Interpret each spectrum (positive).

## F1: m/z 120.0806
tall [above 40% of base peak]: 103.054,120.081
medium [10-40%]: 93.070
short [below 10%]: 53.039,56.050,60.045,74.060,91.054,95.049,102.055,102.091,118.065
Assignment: Composition C8H10N+; not identified further. Estimated probability 1.00. RT = 0.7 min.
Peaks:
56.050: C3H6N+ (loss of C5H4)
91.054: C7H7+ (loss of CH3N)
93.070: C7H9+ (loss of HCN)
103.054: C8H7+ (loss of NH3)
120.081: C8H10N+ precursor

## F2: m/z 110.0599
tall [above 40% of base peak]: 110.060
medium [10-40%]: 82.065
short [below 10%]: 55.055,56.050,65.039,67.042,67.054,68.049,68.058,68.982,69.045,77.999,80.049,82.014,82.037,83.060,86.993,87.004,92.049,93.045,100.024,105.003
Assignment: Composition C6H8NO+; not identified further. Estimated probability 0.94. RT = 0.8 min.
Peaks:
55.055: C4H7+ (loss of C2HNO)
65.039: C5H5+ (loss of CH3NO)
67.054: C5H7+ (loss of HNCO)
68.049: C4H6N+ (loss of C2H2O)
80.049: C5H6N+ (loss of CH2O)
82.065: C5H8N+ (loss of CO)
92.049: C6H6N+ (loss of H2O)
110.060: C6H8NO+ precursor
Chance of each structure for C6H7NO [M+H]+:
3-Hydroxy-2-methylpyridine, Cc1ncccc1O 19%
3-Aminophenol, Nc1cccc(O)c1 3%
not listed 78%

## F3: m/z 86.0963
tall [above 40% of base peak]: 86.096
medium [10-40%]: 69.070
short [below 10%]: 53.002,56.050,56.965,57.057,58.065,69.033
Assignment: Composition C5H12N+; not identified further. May be an in-source fragment. Estimated probability 1.00. RT = 0.7 min.
Peaks:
56.050: C3H6N+ (loss of C2H6)
58.065: C3H8N+ (loss of C2H4)
69.070: C5H9+ (loss of NH3)
86.096: C5H12N+ precursor

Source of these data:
Organism: Mus musculus
Acquired on: Q Exactive
Preparation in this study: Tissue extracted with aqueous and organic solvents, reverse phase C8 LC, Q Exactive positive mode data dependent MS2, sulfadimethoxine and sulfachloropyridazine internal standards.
This injection: health: healthy; distance from anus: 10 cm; time: 89 days post infection; method: C8 reverse phase, positive mode, Q Exactive ddMS2; treatment: uninfected control; setting: ileum; material: small intestine tissue
Dataset: Mice GIMap Small-Intestine Positive
